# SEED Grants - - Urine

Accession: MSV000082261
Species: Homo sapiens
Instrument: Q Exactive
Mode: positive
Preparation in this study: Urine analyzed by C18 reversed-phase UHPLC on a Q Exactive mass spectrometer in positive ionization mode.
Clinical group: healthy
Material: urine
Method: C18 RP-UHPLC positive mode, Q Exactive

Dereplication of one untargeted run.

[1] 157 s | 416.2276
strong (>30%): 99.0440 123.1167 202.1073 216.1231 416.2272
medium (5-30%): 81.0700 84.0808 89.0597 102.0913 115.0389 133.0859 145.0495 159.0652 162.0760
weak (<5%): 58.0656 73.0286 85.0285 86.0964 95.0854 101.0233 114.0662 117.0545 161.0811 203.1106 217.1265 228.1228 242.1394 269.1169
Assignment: Likely formula C20H33NO8 ([M+H]+, ion C20H34NO8+). (p = 0.95).
Peak assignments: 81.0700 C6H9+ | 84.0808 C5H10N+ | 89.0597 C4H9O2+ | 99.0440 C5H7O2+ | 102.0913 C5H12NO+ | 115.0389 C5H7O3+ | 117.0545 C5H9O3+ | 123.1167 C9H15+ | 133.0859 C6H13O3+ | 145.0495 C6H9O4+ | 159.0652 C7H11O4+ | 162.0760 C6H12NO4+ | 202.1073 C9H16NO4+ | 216.1231 C10H18NO4+ | 228.1228 C11H18NO4+ (loss of C9H16O4) | 416.2272 C20H34NO8+ precursor

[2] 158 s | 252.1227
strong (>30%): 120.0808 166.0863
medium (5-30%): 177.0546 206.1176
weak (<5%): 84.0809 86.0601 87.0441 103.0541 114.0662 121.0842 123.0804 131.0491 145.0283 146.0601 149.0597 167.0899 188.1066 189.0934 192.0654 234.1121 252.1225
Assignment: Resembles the [M+H]+ spectrum of 3-hydroxypentanoyl phenylalanine (CCC(O)CC(=O)NC(Cc1ccccc1)C(=O)O, m/z 266.1387); the precursor differs by -CH2. Formula C13H17NO4, [M+H]+. Probably one CH2 fewer (demethylated form or lower homolog); the site is not known.
Peak assignments: 87.0441 C4H7O2+ (loss of C9H11NO2) | 103.0541 C8H7+ (loss of C5H11NO4) | 120.0808 C8H10N+ (loss of C5H8O4) | 131.0491 C9H7O+ (loss of C4H11NO3) | 146.0601 C9H8NO+ (loss of C4H10O3) | 149.0597 C9H9O2+ (loss of C4H9NO2) | 166.0863 C9H12NO2+ (loss of C4H6O2) | 188.1066 C12H14NO+ (loss of CH2O2 + H2O) | 192.0654 C10H10NO3+ (loss of C3H8O) | 206.1176 C12H16NO2+ (loss of CH2O2) | 234.1121 C13H16NO3+ (loss of H2O) | 252.1225 C13H18NO4+ precursor

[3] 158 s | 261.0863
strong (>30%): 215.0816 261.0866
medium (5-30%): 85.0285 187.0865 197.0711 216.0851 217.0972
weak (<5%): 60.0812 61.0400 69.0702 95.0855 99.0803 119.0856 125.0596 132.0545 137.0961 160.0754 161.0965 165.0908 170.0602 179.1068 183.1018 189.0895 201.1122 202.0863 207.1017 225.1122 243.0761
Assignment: Likely formula C13H12N2O4 ([M+H]+, ion C13H13N2O4+). (p = 0.89).
Peak assignments: 85.0285 C4H5O2+ (loss of C9H8N2O2) | 187.0865 C11H11N2O+ (loss of C2H2O3) | 197.0711 C12H9N2O+ (loss of CH2O2 + H2O) | 215.0816 C12H11N2O2+ (loss of CH2O2) | 217.0972 C12H13N2O2+ (loss of CO2) | 261.0866 C13H13N2O4+ precursor
Chance of each structure for C13H12N2O4 [M+H]+: O=C(O)C1CC2=C3CC=CC=C3N=C2C(C(=O)O)N1, p=12% | 2-[(2-oxo-1H-quinoline-4-carbonyl)amino]propanoic acid, CC(NC(=O)c1cc(=O)[nH]c2ccccc12)C(=O)O, p=6% | O=C(O)C1CCC2C(=O)Nc3ccccc3C(=O)N12 (in silico), p=6% | something else, p=76%

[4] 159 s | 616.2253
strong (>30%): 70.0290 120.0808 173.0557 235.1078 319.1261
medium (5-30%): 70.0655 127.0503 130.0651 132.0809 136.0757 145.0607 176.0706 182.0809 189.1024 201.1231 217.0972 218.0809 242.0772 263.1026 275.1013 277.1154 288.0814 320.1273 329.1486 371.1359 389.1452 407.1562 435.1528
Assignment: Likely formula C28H33N5O11 ([M+H]+, ion C28H34N5O11+). Likely class: Polypeptides. (p = 0.98).
Peak assignments: 70.0290 C3H4NO+ | 70.0655 C4H8N+ | 120.0808 C8H10N+ | 127.0503 C5H7N2O2+ | 130.0651 C9H8N+ | 132.0809 C9H10N+ | 136.0757 C8H10NO+ | 145.0607 C5H9N2O3+ | 173.0557 C6H9N2O4+ | 176.0706 C10H10NO2+ | 182.0809 C9H12NO3+ | 189.1024 C11H13N2O+ | 201.1231 C9H17N2O3+ | 217.0972 C12H13N2O2+ | 218.0809 C12H12NO3+ | 235.1078 C12H15N2O3+ | 242.0772 C9H12N3O5+ | 263.1026 C13H15N2O4+ | 329.1486 C18H21N2O4+ | 371.1359 C18H19N4O5+
Chance of each structure for C28H33N5O11 [M+H]+: NC(CC(=O)O)C(=O)NCC(=O)NC(CC(=O)O)C(=O)NC(Cc1ccccc1)C(=O)NC(Cc1ccc(O)cc1)C(=O)O (in silico), p=21% | something else, p=79%

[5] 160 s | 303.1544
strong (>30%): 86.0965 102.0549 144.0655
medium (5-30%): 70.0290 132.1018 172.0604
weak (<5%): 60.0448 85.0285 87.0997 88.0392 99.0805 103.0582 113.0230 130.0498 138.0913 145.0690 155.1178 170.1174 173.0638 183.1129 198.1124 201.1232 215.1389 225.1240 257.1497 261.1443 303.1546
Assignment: Likely formula C13H22N2O6 ([M+H]+, ion C13H23N2O6+). Likely class: Carboxylic acids and derivatives. (p = 0.90).
Peak assignments: 70.0290 C3H4NO+ | 85.0285 C4H5O2+ | 86.0965 C5H12N+ | 102.0549 C4H8NO2+ | 132.1018 C6H14NO2+ (loss of C7H9NO4) | 144.0655 C6H10NO3+ (loss of C7H13NO3) | 172.0604 C7H10NO4+ (loss of C6H13NO2) | 201.1232 C9H17N2O3+ (loss of C4H6O3) | 215.1389 C10H19N2O3+ (loss of C3H4O3) | 225.1240 C11H17N2O3+ (loss of C2H6O3) | 261.1443 C11H21N2O5+ (loss of C2H2O) | 303.1546 C13H23N2O6+ precursor

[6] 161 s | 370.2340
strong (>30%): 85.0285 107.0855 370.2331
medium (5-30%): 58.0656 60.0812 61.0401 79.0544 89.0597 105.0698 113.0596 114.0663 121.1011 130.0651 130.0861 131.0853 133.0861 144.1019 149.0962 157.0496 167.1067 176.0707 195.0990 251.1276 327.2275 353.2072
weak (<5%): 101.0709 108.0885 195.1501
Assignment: Best formula C18H31N3O5 as [M+H]+; not identified further.
Peak assignments: 58.0656 C3H8N+ | 60.0812 C3H10N+ | 79.0544 C6H7+ | 85.0285 C4H5O2+ | 101.0709 C4H9N2O+ | 105.0698 C8H9+ | 107.0855 C8H11+ | 113.0596 C6H9O2+ | 114.0663 C4H8N3O+ | 121.1011 C9H13+ | 130.0651 C9H8N+ | 130.0861 C6H12NO2+ | 131.0853 C10H11+ | 144.1019 C7H14NO2+ | 149.0962 C10H13O+ | 157.0496 C7H9O4+ | 167.1067 C10H15O2+ | 176.0707 C10H10NO2+ (loss of C8H22N2O3) | 195.1501 C11H19N2O+ (loss of C7H13NO4) | 251.1276 C14H19O4+ (loss of C4H13N3O) | 327.2275 C17H31N2O4+ (loss of HNCO) | 353.2072 C18H29N2O5+ (loss of NH3) | 370.2331 C18H32N3O5+ precursor

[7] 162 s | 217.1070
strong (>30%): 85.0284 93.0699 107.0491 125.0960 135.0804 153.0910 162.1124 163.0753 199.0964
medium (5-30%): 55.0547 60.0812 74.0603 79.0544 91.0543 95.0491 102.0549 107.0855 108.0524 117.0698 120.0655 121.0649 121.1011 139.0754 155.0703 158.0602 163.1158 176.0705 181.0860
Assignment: Likely formula C10H16O5 ([M+H]+, ion C10H17O5+). (p = 0.94).
Peak assignments: 55.0547 C4H7+ (loss of C6H10O5) | 79.0544 C6H7+ (loss of C4H10O5) | 85.0284 C4H5O2+ (loss of C6H12O3) | 91.0543 C7H7+ (loss of C3H10O5) | 93.0699 C7H9+ (loss of C3H8O5) | 95.0491 C6H7O+ (loss of C4H10O4) | 107.0491 C7H7O+ (loss of C3H10O4) | 107.0855 C8H11+ (loss of C2H6O5) | 117.0698 C9H9+ (loss of CH8O5) | 121.0649 C8H9O+ (loss of C2H8O4) | 121.1011 C9H13+ (loss of CH4O5) | 125.0960 C8H13O+ (loss of C2H4O4) | 135.0804 C9H11O+ (loss of CH6O4) | 139.0754 C8H11O2+ (loss of C2H6O3) | 153.0910 C9H13O2+ (loss of CH2O2 + H2O) | 155.0703 C8H11O3+ (loss of C2H6O2) | 163.0753 C10H11O2+ (loss of 3 H2O) | 181.0860 C10H13O3+ (loss of 2 H2O) | 199.0964 C10H15O4+ (loss of H2O)

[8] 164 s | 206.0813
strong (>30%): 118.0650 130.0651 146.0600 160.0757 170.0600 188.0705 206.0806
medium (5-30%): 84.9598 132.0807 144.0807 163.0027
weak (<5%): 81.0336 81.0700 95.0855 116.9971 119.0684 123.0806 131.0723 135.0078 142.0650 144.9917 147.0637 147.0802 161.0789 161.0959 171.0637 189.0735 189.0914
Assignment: C11H11NO3, seen as [M+H]+. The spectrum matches Indolelactic acid, c1(CC(O)C(=O)O)c[nH]c2ccccc12 (MSI level 2). (Organoheterocyclic compounds / Indoles and derivatives).
Peak assignments: 118.0650 C8H8N+ (loss of C3H4O3) | 130.0651 C9H8N+ indolylmethyl (quinolinium) | 132.0807 C9H10N+ (loss of C2H2O3) | 142.0650 C10H8N+ (loss of CH2O2 + H2O) | 144.0807 C10H10N+ (loss of CH2O3) | 146.0600 C9H8NO+ (loss of C2H4O2) | 160.0757 C10H10NO+ (loss of CH2O2) | 170.0600 C11H8NO+ (loss of 2 H2O) | 188.0705 C11H10NO2+ (loss of H2O) | 206.0806 C11H12NO3+ precursor

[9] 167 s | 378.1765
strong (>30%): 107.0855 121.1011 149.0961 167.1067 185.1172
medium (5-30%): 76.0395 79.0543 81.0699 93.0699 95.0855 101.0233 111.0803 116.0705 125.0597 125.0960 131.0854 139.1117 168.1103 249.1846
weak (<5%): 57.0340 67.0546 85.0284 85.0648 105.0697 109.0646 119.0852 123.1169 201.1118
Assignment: Likely formula C16H24O9 ([M+NH4]+, ion C16H28NO9+). (p = 0.98).
Peak assignments: 79.0543 C6H7+ | 81.0699 C6H9+ | 85.0284 C4H5O2+ | 93.0699 C7H9+ | 95.0855 C7H11+ | 101.0233 C4H5O3+ | 105.0697 C8H9+ | 107.0855 C8H11+ | 111.0803 C7H11O+ | 121.1011 C9H13+ | 123.1169 C9H15+ | 125.0597 C7H9O2+ | 125.0960 C8H13O+ | 131.0854 C10H11+ | 139.1117 C9H15O+ | 149.0961 C10H13O+ | 167.1067 C10H15O2+ | 185.1172 C10H17O3+ (loss of C6H11NO6) | 201.1118 C10H17O4+ (loss of C6H11NO5)

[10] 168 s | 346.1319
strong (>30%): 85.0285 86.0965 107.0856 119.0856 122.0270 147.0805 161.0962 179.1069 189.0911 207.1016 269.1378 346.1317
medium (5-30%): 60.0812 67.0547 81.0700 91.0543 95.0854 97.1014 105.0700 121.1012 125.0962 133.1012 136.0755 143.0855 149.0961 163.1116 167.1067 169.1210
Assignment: Tentative composition C15H24NO6S+. (p = 0.57).
Peak assignments: 60.0812 C3H10N+ | 67.0547 C5H7+ | 81.0700 C6H9+ | 85.0285 C4H5O2+ | 86.0965 C5H12N+ | 91.0543 C7H7+ | 95.0854 C7H11+ | 97.1014 C7H13+ | 105.0700 C8H9+ | 107.0856 C8H11+ | 119.0856 C9H11+ | 121.1012 C9H13+ | 122.0270 C3H8NO2S+ | 125.0962 C8H13O+ | 133.1012 C10H13+ | 136.0755 C8H10NO+ | 143.0855 C11H11+ | 147.0805 C10H11O+ (loss of C5H13NO5S) | 149.0961 C10H13O+ (loss of C5H11NO5S) | 161.0962 C11H13O+ (loss of C4H11NO5S) | 163.1116 C11H15O+ (loss of C4H9NO5S) | 167.1067 C10H15O2+ (loss of C5H9NO4S) | 179.1069 C11H15O2+ (loss of C4H9NO4S) | 189.0911 C12H13O2+ (loss of C3H11NO4S) | 207.1016 C12H15O3+ (loss of C3H9NO3S) | 269.1378 C14H21O5+ (loss of CH3NOS) | 346.1317 C15H24NO6S+ precursor

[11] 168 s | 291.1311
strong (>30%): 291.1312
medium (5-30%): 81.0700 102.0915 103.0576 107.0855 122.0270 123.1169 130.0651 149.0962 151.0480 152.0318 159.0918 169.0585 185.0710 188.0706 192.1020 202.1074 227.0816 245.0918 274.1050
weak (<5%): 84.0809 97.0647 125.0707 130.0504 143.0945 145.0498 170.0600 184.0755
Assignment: Likely formula C13H20N2O4 ([M+Na]+, ion C13H20N2NaO4+). Likely class: Carboxylic acids and derivatives. (p = 0.90).
Peak assignments: 81.0700 C6H9+ | 84.0809 C5H10N+ | 97.0647 C6H9O+ (loss of C7H11N2NaO3) | 102.0915 C5H12NO+ (loss of C8H8NNaO3) | 107.0855 C8H11+ (loss of C5H9N2NaO4) | 123.1169 C9H15+ (loss of C4H5N2NaO4) | 125.0707 C6H9N2O+ (loss of C7H11NaO3) | 130.0504 C5H8NO3+ (loss of C8H12NNaO) | 130.0651 C9H8N+ (loss of C4H12NNaO4) | 145.0498 C6H9O4+ (loss of C7H11N2Na) | 149.0962 C10H13O+ (loss of C3H7N2NaO3) | 151.0480 C5H8N2NaO2+ (loss of C8H12O2) | 152.0318 C5H7NNaO3+ (loss of C8H13NO) | 159.0918 C10H11N2+ (loss of C3H9NaO4) | 169.0585 C5H10N2NaO3+ (loss of C8H10O) | 184.0755 C12H10NO+ (loss of CH10NNaO3) | 185.0710 C11H9N2O+ (loss of C2H11NaO3) | 188.0706 C11H10NO2+ (loss of C2H10NNaO2) | 192.1020 C11H14NO2+ (loss of C2H6NNaO2) | 202.1074 C9H16NO4+ (loss of C4H4NNa) | 274.1050 C13H17NNaO4+ (loss of NH3) | 291.1312 C13H20N2NaO4+ precursor

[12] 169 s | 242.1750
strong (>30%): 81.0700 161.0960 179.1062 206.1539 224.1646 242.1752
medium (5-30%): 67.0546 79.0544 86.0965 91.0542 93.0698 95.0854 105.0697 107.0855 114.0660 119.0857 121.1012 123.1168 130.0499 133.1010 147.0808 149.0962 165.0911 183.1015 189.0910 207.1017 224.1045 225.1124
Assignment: Composition C13H24NO3+; not identified further. (p = 0.97).
Peak assignments: 67.0546 C5H7+ (loss of C8H17NO3) | 79.0544 C6H7+ (loss of C7H17NO3) | 81.0700 C6H9+ (loss of C7H15NO3) | 86.0965 C5H12N+ (loss of C8H12O3) | 91.0542 C7H7+ (loss of C6H17NO3) | 93.0698 C7H9+ (loss of C6H15NO3) | 95.0854 C7H11+ (loss of C6H13NO3) | 105.0697 C8H9+ (loss of C5H15NO3) | 107.0855 C8H11+ (loss of C5H13NO3) | 119.0857 C9H11+ (loss of C4H13NO3) | 121.1012 C9H13+ (loss of C4H11NO3) | 123.1168 C9H15+ (loss of C4H9NO3) | 130.0499 C5H8NO3+ (loss of C8H16) | 133.1010 C10H13+ (loss of C3H11NO3) | 147.0808 C10H11O+ (loss of C3H13NO2) | 149.0962 C10H13O+ (loss of C3H11NO2) | 161.0960 C11H13O+ (loss of C2H11NO2) | 165.0911 C10H13O2+ (loss of C3H11NO) | 179.1062 C11H15O2+ (loss of C2H9NO) | 183.1015 C10H15O3+ (loss of C3H9N) | 206.1539 C13H20NO+ (loss of 2 H2O) | 224.1646 C13H22NO2+ (loss of H2O) | 242.1752 C13H24NO3+ precursor

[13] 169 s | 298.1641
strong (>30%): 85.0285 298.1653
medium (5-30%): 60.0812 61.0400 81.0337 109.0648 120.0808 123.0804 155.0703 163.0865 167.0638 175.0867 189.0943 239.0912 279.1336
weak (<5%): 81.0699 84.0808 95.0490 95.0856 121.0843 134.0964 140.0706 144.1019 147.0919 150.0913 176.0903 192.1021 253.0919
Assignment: Composition C15H24NO5+; not identified further. This ion alone may not settle the call. (p = 0.92).
Peak assignments: 60.0812 C3H10N+ | 81.0337 C5H5O+ | 85.0285 C4H5O2+ | 109.0648 C7H9O+ (loss of C8H15NO4) | 120.0808 C8H10N+ (loss of C7H14O5) | 123.0804 C8H11O+ (loss of C7H13NO4) | 144.1019 C7H14NO2+ (loss of C8H10O3) | 155.0703 C8H11O3+ (loss of C7H13NO2) | 239.0912 C12H15O5+ (loss of C3H9N) | 298.1653 C15H24NO5+ precursor

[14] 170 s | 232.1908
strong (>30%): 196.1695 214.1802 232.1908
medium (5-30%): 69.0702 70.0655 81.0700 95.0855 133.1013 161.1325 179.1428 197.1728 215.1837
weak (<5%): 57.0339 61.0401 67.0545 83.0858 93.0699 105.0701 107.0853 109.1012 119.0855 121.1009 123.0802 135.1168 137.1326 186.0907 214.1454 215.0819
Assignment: Likely formula C12H25NO3 ([M+H]+, ion C12H26NO3+). (p = 0.82).
Peak assignments: 69.0702 C5H9+ (loss of C7H17NO3) | 70.0655 C4H8N+ (loss of C8H18O3) | 81.0700 C6H9+ (loss of C6H17NO3) | 93.0699 C7H9+ (loss of C5H17NO3) | 95.0855 C7H11+ (loss of C5H15NO3) | 105.0701 C8H9+ (loss of C4H17NO3) | 119.0855 C9H11+ (loss of C3H15NO3) | 133.1013 C10H13+ (loss of C2H13NO3) | 135.1168 C10H15+ (loss of C2H11NO3) | 161.1325 C12H17+ (loss of H9NO3) | 179.1428 C12H19O+ (loss of 2 H2O + NH3) | 196.1695 C12H22NO+ (loss of 2 H2O) | 214.1802 C12H24NO2+ (loss of H2O) | 232.1908 C12H26NO3+ precursor

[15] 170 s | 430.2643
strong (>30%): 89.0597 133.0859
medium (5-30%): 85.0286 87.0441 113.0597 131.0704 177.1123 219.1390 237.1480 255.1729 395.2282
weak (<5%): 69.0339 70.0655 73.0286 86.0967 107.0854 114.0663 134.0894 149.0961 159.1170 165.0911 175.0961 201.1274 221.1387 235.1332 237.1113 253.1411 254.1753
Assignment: Likely formula C18H36O10 ([M+NH4]+, ion C18H40NO10+). (p = 0.94).
Peak assignments: 85.0286 C4H5O2+ | 87.0441 C4H7O2+ | 89.0597 C4H9O2+ | 113.0597 C6H9O2+ | 131.0704 C6H11O3+ | 133.0859 C6H13O3+ | 149.0961 C10H13O+ | 177.1123 C8H17O4+ | 219.1390 C14H19O2+ | 395.2282 C18H35O9+ (loss of H2O + NH3)
Chance of each structure for C18H36O10 [M+NH4]+: O=C(O)CCCOCCOCCOCCOCCOCCOCCOCCO (in silico), p=8% | COC(=O)CCOCCOCCOCCOCCOCCOCCOCCO, p=8% | O=CCOCCOCCOCCOCCOCCOCCOCCOCCO (in silico), p=4% | something else, p=80%

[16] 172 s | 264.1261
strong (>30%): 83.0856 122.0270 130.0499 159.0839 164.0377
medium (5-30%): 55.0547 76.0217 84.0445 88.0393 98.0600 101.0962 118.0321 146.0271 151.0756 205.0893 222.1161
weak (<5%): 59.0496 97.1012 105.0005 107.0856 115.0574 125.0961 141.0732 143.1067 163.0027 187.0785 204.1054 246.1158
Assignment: Likely formula C11H21NO4S ([M+H]+, ion C11H22NO4S+). Likely class: Carboxylic acids and derivatives. (p = 0.99).
Peak assignments: 55.0547 C4H7+ | 76.0217 C2H6NS+ (loss of C9H16O4) | 83.0856 C6H11+ (loss of C5H11NO4S) | 84.0445 C4H6NO+ (loss of C7H16O3S) | 88.0393 C3H6NO2+ (loss of C8H16O2S) | 98.0600 C5H8NO+ (loss of C6H14O3S) | 101.0962 C6H13O+ (loss of C5H9NO3S) | 105.0005 C3H5O2S+ (loss of C8H17NO2) | 118.0321 C4H8NOS+ (loss of C7H14O3) | 122.0270 C3H8NO2S+ (loss of C8H14O2) | 130.0499 C5H8NO3+ (loss of C6H14OS) | 143.1067 C8H15O2+ (loss of C3H7NO2S) | 146.0271 C5H8NO2S+ (loss of C6H14O2) | 151.0756 C9H11O2+ (loss of C2H11NO2S) | 159.0839 C8H15OS+ (loss of C3H7NO3) | 164.0377 C5H10NO3S+ (loss of C6H12O) | 205.0893 C9H17O3S+ (loss of C2H5NO) | 222.1161 C9H20NO3S+ (loss of C2H2O)

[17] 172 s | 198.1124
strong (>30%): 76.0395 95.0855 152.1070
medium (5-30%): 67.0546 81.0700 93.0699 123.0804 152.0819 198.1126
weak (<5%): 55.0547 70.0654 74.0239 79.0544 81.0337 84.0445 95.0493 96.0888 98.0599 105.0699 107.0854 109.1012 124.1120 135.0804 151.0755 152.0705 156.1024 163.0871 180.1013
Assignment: Composition C10H16NO3+; not identified further. Likely class: Carboxylic acids and derivatives. (p = 1.00).
Peak assignments: 67.0546 C5H7+ (loss of C5H9NO3) | 76.0395 C2H6NO2+ (loss of C8H10O) | 81.0700 C6H9+ (loss of C4H7NO3) | 93.0699 C7H9+ (loss of C3H7NO3) | 95.0855 C7H11+ (loss of C3H5NO3) | 123.0804 C8H11O+ (loss of C2H5NO2) | 152.1070 C9H14NO+ (loss of CH2O2) | 198.1126 C10H16NO3+ precursor

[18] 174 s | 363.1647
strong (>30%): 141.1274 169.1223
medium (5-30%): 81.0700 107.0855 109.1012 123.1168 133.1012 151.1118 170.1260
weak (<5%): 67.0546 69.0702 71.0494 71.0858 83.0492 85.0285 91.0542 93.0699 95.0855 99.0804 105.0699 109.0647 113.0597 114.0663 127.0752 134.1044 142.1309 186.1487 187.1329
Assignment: Likely formula C16H26O9 ([M+H]+, ion C16H27O9+). (p = 0.86).
Peak assignments: 71.0494 C4H7O+ | 81.0700 C6H9+ | 107.0855 C8H11+ | 109.1012 C8H13+ | 123.1168 C9H15+ | 133.1012 C10H13+ | 141.1274 C9H17O+ | 151.1118 C10H15O+ | 169.1223 C10H17O2+ (loss of C6H10O7) | 187.1329 C10H19O3+ (loss of C6H8O6)

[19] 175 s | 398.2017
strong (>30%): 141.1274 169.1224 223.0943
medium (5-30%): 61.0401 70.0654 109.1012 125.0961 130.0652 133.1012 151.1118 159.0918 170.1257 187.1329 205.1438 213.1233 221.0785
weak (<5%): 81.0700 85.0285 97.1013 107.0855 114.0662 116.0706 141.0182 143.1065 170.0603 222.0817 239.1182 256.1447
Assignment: Likely formula C16H28O10 ([M+NH4]+, ion C16H32NO10+). (p = 0.97).
Peak assignments: 109.1012 C8H13+ | 125.0961 C8H13O+ | 133.1012 C10H13+ | 141.0182 C6H5O4+ | 141.1274 C9H17O+ | 151.1118 C10H15O+ | 169.1224 C10H17O2+ | 170.0603 C11H8NO+ | 187.1329 C10H19O3+ | 205.1438 C10H21O4+ (loss of C6H11NO6)

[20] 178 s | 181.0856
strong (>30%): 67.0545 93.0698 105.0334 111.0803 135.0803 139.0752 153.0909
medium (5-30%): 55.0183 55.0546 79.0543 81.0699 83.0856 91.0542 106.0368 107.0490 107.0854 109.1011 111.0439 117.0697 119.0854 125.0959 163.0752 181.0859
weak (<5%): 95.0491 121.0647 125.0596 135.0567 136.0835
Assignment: Composition C10H13O3+; not identified further. (p = 1.00).
Peak assignments: 55.0183 C3H3O+ (loss of C7H10O2) | 55.0546 C4H7+ (loss of C6H6O3) | 67.0545 C5H7+ (loss of C5H6O3) | 79.0543 C6H7+ (loss of C4H6O3) | 81.0699 C6H9+ (loss of C4H4O3) | 83.0856 C6H11+ (loss of C4H2O3) | 91.0542 C7H7+ (loss of C3H6O3) | 93.0698 C7H9+ (loss of C3H4O3) | 105.0334 C7H5O+ (loss of C3H8O2) | 107.0490 C7H7O+ (loss of C3H6O2) | 107.0854 C8H11+ (loss of C2H2O3) | 109.1011 C8H13+ (loss of C2O3) | 111.0439 C6H7O2+ (loss of C4H6O) | 111.0803 C7H11O+ (loss of C3H2O2) | 117.0697 C9H9+ (loss of CH2O2 + H2O) | 119.0854 C9H11+ (loss of CH2O3) | 125.0596 C7H9O2+ (loss of C3H4O) | 125.0959 C8H13O+ (loss of C2O2) | 135.0803 C9H11O+ (loss of CH2O2) | 139.0752 C8H11O2+ (loss of C2H2O) | 153.0909 C9H13O2+ (loss of CO) | 163.0752 C10H11O2+ (loss of H2O) | 181.0859 C10H13O3+ precursor

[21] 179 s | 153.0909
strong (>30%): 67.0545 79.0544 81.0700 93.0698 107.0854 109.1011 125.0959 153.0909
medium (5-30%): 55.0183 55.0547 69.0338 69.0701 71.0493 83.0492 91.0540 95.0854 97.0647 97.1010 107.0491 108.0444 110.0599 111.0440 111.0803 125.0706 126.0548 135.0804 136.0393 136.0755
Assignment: Composition C9H13O2+; not identified further. (p = 1.00) May be an in-source fragment of 20.
Peak assignments: 55.0183 C3H3O+ (loss of C6H10O) | 55.0547 C4H7+ (loss of C5H6O2) | 67.0545 C5H7+ (loss of C4H6O2) | 69.0338 C4H5O+ (loss of C5H8O) | 69.0701 C5H9+ (loss of C4H4O2) | 71.0493 C4H7O+ (loss of C5H6O) | 79.0544 C6H7+ (loss of C3H6O2) | 81.0700 C6H9+ (loss of C3H4O2) | 83.0492 C5H7O+ (loss of C4H6O) | 91.0540 C7H7+ (loss of C2H6O2) | 93.0698 C7H9+ (loss of C2H4O2) | 95.0854 C7H11+ (loss of C2H2O2) | 97.0647 C6H9O+ (loss of C3H4O) | 97.1010 C7H13+ (loss of C2O2) | 107.0491 C7H7O+ (loss of C2H6O) | 107.0854 C8H11+ (loss of CH2O2) | 109.1011 C8H13+ (loss of CO2) | 111.0440 C6H7O2+ (loss of C3H6) | 111.0803 C7H11O+ (loss of C2H2O) | 125.0959 C8H13O+ (loss of CO) | 135.0804 C9H11O+ (loss of H2O) | 153.0909 C9H13O2+ precursor

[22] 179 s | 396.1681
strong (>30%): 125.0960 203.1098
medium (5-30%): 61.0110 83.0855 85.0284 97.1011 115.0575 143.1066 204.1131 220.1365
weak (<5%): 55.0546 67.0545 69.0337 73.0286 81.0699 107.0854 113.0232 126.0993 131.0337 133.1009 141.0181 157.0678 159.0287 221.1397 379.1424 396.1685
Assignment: Tentative composition C16H30NO8S+. (p = 0.78).
Peak assignments: 61.0110 C2H5S+ | 83.0855 C6H11+ | 85.0284 C4H5O2+ | 97.1011 C7H13+ | 115.0575 C6H11S+ | 125.0960 C8H13O+ | 143.1066 C8H15O2+ | 203.1098 C10H19O2S+ (loss of C6H11NO6) | 220.1365 C10H22NO2S+ (loss of C6H8O6) | 396.1685 C16H30NO8S+ precursor
